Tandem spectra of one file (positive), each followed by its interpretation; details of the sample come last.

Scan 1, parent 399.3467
    83.049|10 C5H7O+
    85.101|48 C6H13+
    101.060|64 C5H9O2+
    111.044|40 C6H7O2+
    127.983|2
    129.055|82 C6H9O3+
    147.065|100 C6H11O4+
    186.820|3
    255.195|18 C15H27O3+
    273.207|10 C15H29O4+
    296.251|3
    312.355|2
    342.145|2
Result: Ion C24H47O4+, likely [M+H]+ of C24H46O4; structure open. Estimated probability 0.99. Observed at 0.1 min.
Ranked candidates for C24H46O4 [M+H]+: bis(7-methyloctyl) hexanedioate, CC(C)CCCCCCOC(=O)CCCCC(=O)OCCCCCCC(C)C, p=0.20; dinonyl hexanedioate, CCCCCCCCCOC(=O)CCCCC(=O)OCCCCCCCCC, p=0.04; none of these, p=0.76

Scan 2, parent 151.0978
    81.045|10 C4H5N2+
    84.056|1 C3H6N3+
    93.045|11 C5H5N2+
    100.024|2
    105.003|2
    105.070|1
    110.071|11 C5H8N3+
    118.035|1
    122.071|10 C6H8N3+
    123.079|10 C6H9N3+•
    124.087|3 C6H10N3+
    128.019|4
    134.071|4 C7H8N3+
    140.082|2
    146.030|1
    149.082|1
    151.098|100 precursor
Result: Composition C7H11N4+; not identified further. Estimated probability 1.00. Observed at 0.6 min.

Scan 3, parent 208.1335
    84.960|20
    91.054|100 C7H7+
    102.970|8
    116.071|18 C5H10NO2+
    120.981|7
    125.986|2
    143.997|14
    144.065|2
    149.060|6 C9H9O2+
    162.007|2
    162.091|4
    162.127|1
    166.085|2
    180.102|5 C10H14NO2+
    184.969|5
    190.085|4
    190.122|4
    208.133|87 precursor
Result: Composition C12H18NO2+; not identified further. Estimated probability 0.99. Observed at 0.7 min.

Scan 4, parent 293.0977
    86.060|6 C4H8NO+
    88.040|5 C3H6NO2+
    102.055|3 C4H8NO2+
    114.055|6 C5H8NO2+
    132.066|55 C5H10NO3+
    145.101|1
    160.061|100 C6H10NO4+
    187.112|2
    201.128|1
    222.071|4
    229.123|2
    247.092|3 C9H15N2O6+
    247.134|2
    262.089|4
    263.096|7
    275.101|2
    275.134|3
Result: [M+H]+, C10H16N2O8, O=C(O)CN(CCN(CC(=O)O)CC(=O)O)CC(=O)O, EDTA [level 2]. Observed at 0.7 min.

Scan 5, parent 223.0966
    93.070|7 C7H9+
    107.086|13 C8H11+
    121.101|14 C9H13+
    131.086|15 C10H11+
    133.101|11 C10H13+
    135.081|11 C9H11O+
    135.117|7 C10H15+
    149.096|25 C10H13O+
    159.081|13 C11H11O+
    159.117|8
    163.076|17 C10H11O2+
    163.112|14
    177.091|100 C11H13O2+
    177.127|14
    195.101|8 C11H15O3+
    205.085|21 C12H13O3+
    205.123|16
    223.097|29 precursor
Result: Composition C12H15O4+; not identified further. Estimated probability 1.00. Observed at 0.8 min.

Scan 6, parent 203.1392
    83.086|9 C6H11+
    100.112|100 C6H14N+
    117.139|8 C6H17N2+
    119.086|2
    126.055|2
    129.070|2
    131.086|2
    142.123|42 C8H16NO+
    147.080|2
    157.102|6
    159.117|2
    159.149|69 C8H19N2O+
    161.096|5
    175.076|3
    175.112|4
    185.038|2
    185.096|3
    203.139|21 precursor
Result: Ion C9H19N2O3+, likely [M+H]+ of C9H18N2O3; structure open. Class: Carboxylic acids and derivatives. Estimated probability 0.97. Observed at 0.9 min.
Ranked candidates for C9H18N2O3 [M+H]+: 6-acetamidohexylcarbamic acid, CC(=O)NCCCCCCNC(=O)O (in silico), p=0.10; none of these, p=0.90

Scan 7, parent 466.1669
    86.060|13 C4H8NO+
    88.039|9 C3H6NO2+
    100.076|3
    102.055|14 C4H8NO2+
    114.055|12 C5H8NO2+
    128.071|10 C6H10NO2+
    132.066|36 C5H10NO3+
    146.081|27 C6H12NO3+
    160.061|61 C6H10NO4+
    174.076|100 C7H12NO4+
Result: Composition C17H28N3O12+; not identified further. Estimated probability 0.97. Observed at 1.0 min.

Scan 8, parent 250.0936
    111.045|2
    148.062|15 C6H6N5+
    176.093|2
    186.078|4 C9H8N5+
    204.088|5 C9H10N5O+
    214.073|2
    232.083|100 C10H10N5O2+
    250.094|41 precursor
Result: Ion C10H12N5O3+, likely [M+H]+ of C10H11N5O3; structure open. Estimated probability 0.97. Observed at 1.0 min.
Ranked candidates for C10H11N5O3 [M+H]+: O=C(O)C(=CCNc1ncnc2nc[nH]c12)CO (in silico), p=0.08; 8,5'-Cyclo-2'-deoxyadenosine, Nc1ncnc2c1nc1n2C2CC(O)C(O2)C1O, p=0.06; none of these, p=0.86

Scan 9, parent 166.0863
    95.049|1
    103.054|4
    107.049|2
    120.081|100 C8H10N+
    124.076|2
    131.049|3
    138.055|3
    138.091|2
    142.967|5
    148.039|2
    148.076|3
    149.060|2
    166.086|21 precursor
Result: Composition C9H12NO2+; not identified further. Estimated probability 1.00. Observed at 1.1 min.

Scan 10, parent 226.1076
    81.070|9 C6H9+
    89.060|31 C4H9O2+
    103.076|38 C5H11O2+
    124.039|34 C6H6NO2+
    124.076|3 C7H10NO+
    138.055|3 C7H8NO2+
    152.069|2
    166.086|7 C9H12NO2+
    180.101|23 C10H14NO2+
    181.097|3
    184.969|5
    190.086|2 C11H12NO2+
    208.024|5
    208.097|7 C11H14NO3+
    208.134|6
    209.092|7
    209.165|3
    226.107|100 precursor
Result: Composition C11H16NO4+; not identified further. Estimated probability 0.98. Observed at 1.2 min.

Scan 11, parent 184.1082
    83.061|3
    110.060|4 C6H8NO+
    111.055|50 C5H7N2O+
    123.079|5
    124.076|11 C7H10NO+
    124.087|17 C6H10N3+
    125.060|5 C7H9O2+
    134.071|6 C7H8N3+
    138.055|6 C7H8NO2+
    138.091|5
    142.050|13
    142.086|8 C7H12NO2+
    148.040|6
    152.082|100 C7H10N3O+
    166.050|26
    166.086|5
    170.093|77 C7H12N3O2+
    184.109|9 precursor
Result: Ion C8H14N3O2+, likely [M+H]+ of C8H13N3O2; structure open. Estimated probability 0.95. Observed at 1.2 min.

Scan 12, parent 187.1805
    81.070|4 C6H9+
    83.086|4 C6H11+
    97.065|5 C6H9O+
    100.076|4 C5H10NO+
    100.112|100 C6H14N+
    109.065|5
    111.044|4
    117.139|21 C6H17N2+
    123.080|4
    127.039|5
    127.076|4
    128.107|3
    141.055|5
    141.091|5
    145.133|3
    170.154|22 C10H20NO+
    181.951|4
    187.181|96 precursor
Result: Ion C10H23N2O+, likely [M+H]+ of C10H22N2O; structure open. Estimated probability 0.95. Observed at 2.3 min.
Ranked candidates for C10H22N2O [M+H]+: N-(6-aminohexyl)butanamide, CCCC(=O)NCCCCCCN (in silico), p=0.17; none of these, p=0.83

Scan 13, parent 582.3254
    84.045|4 C4H6NO+
    84.081|19 C5H10N+
    129.066|1
    129.102|100 C6H13N2O+
    169.134|1
    215.140|22 C10H19N2O3+
    240.135|9 C11H18N3O3+
    333.158|1
    343.236|2
    368.194|2
    465.250|2
    582.326|44 precursor
Result: Composition C26H44N7O8+; not identified further. Estimated probability 0.93. Observed at 2.3 min.

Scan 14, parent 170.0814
    81.070|5 C6H9+
    82.065|9 C5H8N+
    83.049|4 C5H7O+
    93.070|6 C7H9+
    96.044|5 C5H6NO+
    96.081|10 C6H10N+
    110.060|71 C6H8NO+
    110.097|7
    111.044|10 C6H7O2+
    114.055|3
    124.076|82 C7H10NO+
    125.060|9 C7H9O2+
    128.071|38 C6H10NO2+
    138.055|7 C7H8NO2+
    142.086|6 C7H12NO2+
    152.035|5
    152.071|94 C8H10NO2+
    170.081|100 precursor
Result: Composition C8H12NO3+; not identified further. Estimated probability 0.99. Observed at 2.4 min.

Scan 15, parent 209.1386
    84.960|2
    87.044|1
    89.060|100 C4H9O2+
    103.076|5 C5H11O2+
    107.070|7 C4H11O3+
    107.086|2
    121.065|1
    121.101|2
    133.086|20 C6H13O3+
    135.081|2
    145.100|1
    149.059|1
    149.096|2
    151.097|31 C6H15O4+
    163.075|3
    163.112|2
    181.098|2
    191.106|1
Result: Ion C9H21O5+, likely [M+H]+ of C9H20O5; structure open. Estimated probability 0.99. Observed at 2.6 min.

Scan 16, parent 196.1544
    103.075|100 C5H11O2+
    113.964|3
    117.091|8 C6H13O2+
    119.049|2
    121.086|8 C5H13O3+
    131.974|2
    136.076|5
    137.060|2
    150.055|2
    150.091|4
    154.050|2
    154.086|3
    161.118|9 C8H17O3+
    164.071|2
    172.978|2
    178.050|6
    178.086|5
    179.128|28 C8H19O4+
Result: Ion C8H22NO4+, likely [M+NH4]+ of C8H18O4; structure open. Estimated probability 0.98. Observed at 2.7 min.
Ranked candidates for C8H18O4 [M+NH4]+: 2-(2-(2-ethoxyethoxy)ethoxy)ethanol, COCCOCCOCCOC, p=0.08; 3-[3-(2-hydroxyethoxy)propoxy]propan-1-ol, OCCCOCCCOCCO, p=0.03; 1-[1-(2-hydroxyethoxy)propan-2-yloxy]propan-2-ol, CC(O)COC(C)COCCO (in silico), p=0.03; none of these, p=0.86

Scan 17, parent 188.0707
    97.991|5
    115.041|7
    118.065|23 C8H8N+
    124.047|16
    128.071|7
    137.096|5
    142.032|17
    142.087|12
    144.081|24 C10H10N+
    146.060|100 C9H8NO+
    146.081|6
    156.068|6
    161.013|10
    170.060|11 C11H8NO+
    170.082|5
    171.066|10
    184.028|10
    188.071|78 precursor
Result: Composition C11H10NO2+; not identified further. Possibly formed in the source. Estimated probability 1.00. Observed at 2.7 min.

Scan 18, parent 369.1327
    85.065|3
    122.071|2
    124.076|4
    126.022|14 C2H8NO3S+
    130.086|5 C6H12NO2+
    142.087|10 C7H12NO2+
    145.086|11 C7H13O3+
    153.033|3
    166.086|2
    180.033|15 C5H10NO4S+
    184.097|21 C9H14NO3+
    197.059|16
    207.044|21 C6H11N2O4S+
    223.039|3
    244.119|5 C11H18NO5+
    291.101|3
    309.111|100 C11H21N2O6S+
    351.119|7
Result: Ion C13H25N2O8S+, likely [M+H]+ of C13H24N2O8S; structure open. Estimated probability 0.94. Observed at 2.8 min.
Ranked candidates for C13H24N2O8S [M+H]+: CC(=O)OCC(C)(C)C(O)C(=O)NCCC(=O)NCCS(=O)(=O)O (in silico), p=0.22; none of these, p=0.78

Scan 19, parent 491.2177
    101.023|7 C4H5O3+
    122.072|3
    126.055|1
    136.039|3
    154.050|3
    157.061|1
    164.034|3
    171.077|8 C7H11N2O3+
    182.045|50 C8H8NO4+
    183.150|5 C10H19N2O+
    199.072|3
    221.061|1
    229.155|100 C11H21N2O3+
    246.044|8 C9H12NO5S+
    263.070|13
    427.219|1
Result: Composition C20H35N4O8S+; not identified further. Estimated probability 1.00. Observed at 2.9 min.

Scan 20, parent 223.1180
    87.044|7 C4H7O2+
    89.060|7 C4H9O2+
    95.049|3
    103.039|2
    107.086|2
    117.055|100 C5H9O3+
    121.065|2
    131.085|3
    135.080|4
    149.096|5
    155.071|4
    159.080|4
    163.076|5
    163.097|4
    163.112|3
    177.091|21
    205.086|5
    205.123|2
Result: Ion C9H19O6+, likely [M+H]+ of C9H18O6; structure open. Estimated probability 0.97. Observed at 2.9 min.

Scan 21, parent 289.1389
    83.086|8 C6H11+
    100.112|95 C6H14N+
    126.092|11 C7H12NO+
    142.123|59 C8H16NO+
    143.118|34 C7H15N2O+
    159.150|100 C8H19N2O+
    168.103|6 C9H14NO2+
    183.149|4 C10H19N2O+
    185.129|38 C9H17N2O2+
    186.113|9 C9H16NO3+
    201.160|5 C10H21N2O2+
    203.139|8 C9H19N2O3+
    211.108|12 C10H15N2O3+
    227.139|13 C11H19N2O3+
    229.119|21 C10H17N2O4+
    243.138|4
    253.119|7 C12H17N2O4+
    271.130|31 C12H19N2O5+
Result: Ion C12H21N2O6+, likely [M+H]+ of C12H20N2O6; structure open. Class: Carboxylic acids and derivatives. Estimated probability 0.99. Observed at 3.0 min.
Ranked candidates for C12H20N2O6 [M+H]+: O=C(O)CC(=O)NCCCCCCNC(=O)CC(=O)O (in silico), p=0.13; none of these, p=0.87

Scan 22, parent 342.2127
    87.044|68 C4H7O2+
    89.060|62 C4H9O2+
    103.039|90 C4H7O3+
    103.076|6 C5H11O2+
    131.070|33 C6H11O3+
    133.086|35 C6H13O3+
    147.066|7 C6H11O4+
    163.097|9 C7H15O4+
    175.097|15 C8H15O4+
    177.112|25 C8H17O4+
    269.160|25 C11H25O7+
    278.103|6
    279.144|15 C12H23O7+
    297.154|100 C12H25O8+
    307.117|6
    324.110|21
    324.149|6
    325.137|16
Result: Ion C14H32NO8+, likely [M+NH4]+ of C14H28O8; structure open. Estimated probability 0.95. Observed at 3.0 min.

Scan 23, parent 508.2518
    83.061|3
    86.097|14 C5H12N+
    93.045|2
    110.071|100 C5H8N3+
    138.067|1
    156.077|4
    181.109|3
    209.104|9 C9H13N4O2+
    223.157|1
    227.114|27 C9H15N4O3+
    227.136|1
    391.210|17 C18H27N6O4+
    419.205|16 C19H27N6O5+
    437.217|4
    490.243|4
    508.253|65 precursor
Result: Ion C22H34N7O7+, likely [M+H]+ of C22H33N7O7; structure open. Estimated probability 0.96. Observed at 3.1 min.
Ranked candidates for C22H33N7O7 [M+H]+: CCC(C)C(NC(=O)CNC(=O)C1CCC(=O)N1)C(=O)NC(Cc1cnc[nH]1)C(=O)NC(C)C(=O)O (in silico), p=0.21; none of these, p=0.79

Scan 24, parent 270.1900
    87.044|4 C4H7O2+
    89.060|100 C4H9O2+
    103.075|7 C5H11O2+
    107.071|5 C4H11O3+
    117.055|1
    125.060|2
    133.086|45 C6H13O3+
    147.102|12 C7H15O3+
    151.097|16 C6H15O4+
    164.071|1
    177.113|17 C8H17O4+
    191.128|2
    195.123|11 C8H19O5+
    224.091|1
    235.155|1
    252.086|3
    252.121|3
    253.165|56 C11H25O6+
Result: Ion C11H28NO6+, likely [M+NH4]+ of C11H24O6; structure open. Estimated probability 0.99. Observed at 3.1 min.
Ranked candidates for C11H24O6 [M+NH4]+: CC(CO)OCCOCCOCCOCCO (in silico), p=0.10; CC(O)COCCOCCOCCOCCO, p=0.10; 2,5,8,11,14-Pentaoxahexadecan-16-ol, COCCOCCOCCOCCOCCO, p=0.07; none of these, p=0.73

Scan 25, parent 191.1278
    75.044|67 C3H7O2+
    79.054|7 C6H7+
    87.081|7 C5H11O+
    97.065|60 C6H9O+
    115.076|100 C6H11O2+
    116.966|11
    117.070|10
    119.085|7 C9H11+
    131.052|10
    131.086|8
    135.081|7
    139.982|22
    145.101|17
    159.048|20
    163.112|7
    167.977|28
    173.061|7
    173.096|9
Result: Composition C9H19O4+; not identified further. Estimated probability 1.00. Observed at 3.2 min.

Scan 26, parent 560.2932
    86.097|10 C5H12N+
    140.071|2
    199.108|3
    203.102|17 C8H15N2O4+
    217.119|100 C9H17N2O4+
    231.098|31 C9H15N2O5+
    330.202|4
    344.183|6 C15H26N3O6+
    390.304|2
    411.088|2
Result: Ion C24H42N5O10+, likely [M+H]+ of C24H41N5O10; structure open. Class: Polypeptides. Estimated probability 0.98. Observed at 3.3 min.
Ranked candidates for C24H41N5O10 [M+H]+: CCC(C)C(NC(=O)C(CCC(=O)O)NC(=O)C(N)C(C)O)C(=O)N1CCCC1C(=O)NC(C(=O)O)C(C)O (in silico), p=0.12; CC(C)CC(NC(=O)C(CCC(=O)O)NC(=O)C(N)C(C)O)C(=O)N1CCCC1C(=O)NC(C(=O)O)C(C)O (in silico), p=0.07; none of these, p=0.81

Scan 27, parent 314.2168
    86.097|2
    87.044|2
    89.060|100 C4H9O2+
    90.055|2
    103.075|4 C5H11O2+
    107.070|4 C4H11O3+
    133.086|73 C6H13O3+
    147.102|2
    151.097|6 C6H15O4+
    177.112|10
    191.128|1
    195.123|6 C8H19O5+
    197.128|2
    221.139|1
    239.149|58 C10H23O6+
    296.113|1
    297.191|36 C13H29O7+
Result: Ion C13H32NO7+, likely [M+NH4]+ of C13H28O7; structure open. Estimated probability 0.98. Observed at 3.4 min.
Ranked candidates for C13H28O7 [M+NH4]+: hexaethylene glycol monomethyl ether, COCCOCCOCCOCCOCCOCCO, p=0.30; OCCCOCCOCCOCCOCCOCCO, p=0.25; CC(O)COCCOCCOCCOCCOCCO, p=0.07; none of these, p=0.38

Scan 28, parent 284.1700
    87.044|58 C4H7O2+
    89.060|40 C4H9O2+
    103.039|8 C4H7O3+
    103.075|18 C5H11O2+
    117.055|100 C5H9O3+
    121.086|21 C5H13O3+
    131.070|21 C6H11O3+
    133.086|33 C6H13O3+
    147.102|12 C7H15O3+
    178.086|7
    206.082|7
    207.123|7 C9H19O5+
    219.124|19 C10H19O5+
    237.133|8 C10H21O6+
    238.108|14
    252.087|8
    266.104|20
    267.144|35 C11H23O7+
Result: Ion C11H26NO7+, likely [M+NH4]+ of C11H22O7; structure open. Estimated probability 0.95. Observed at 3.4 min.

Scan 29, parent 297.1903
    87.044|4 C4H7O2+
    89.060|100 C4H9O2+
    103.076|3 C5H11O2+
    107.070|6 C4H11O3+
    119.086|4
    133.086|64 C6H13O3+
    135.081|3
    151.096|4 C6H15O4+
    159.081|2
    177.091|4
    177.112|8 C8H17O4+
    189.091|3
    195.123|4 C8H19O5+
    232.929|3
    239.149|15
    250.939|3
    279.128|4
    297.187|10
Result: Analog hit: Tetraethyleneglycol monobutyl ether | CCCCOCCOCCOCCOCCO | [M+H]+ | delta +46.0055 | +CH2O2. 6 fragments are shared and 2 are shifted. So [M+H]+ of C13H28O7. The formula is firmer than the structure. Possibly an in-source product of scan 27. Observed at 3.5 min.

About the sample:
Organism or sample type: Pseudo-nitzschia delicatissima
MS platform: Q-Exactive
Preparation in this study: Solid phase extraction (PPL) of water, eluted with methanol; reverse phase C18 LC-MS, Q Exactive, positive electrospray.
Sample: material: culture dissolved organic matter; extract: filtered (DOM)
Title: Pseudonitzschia Metabolomes
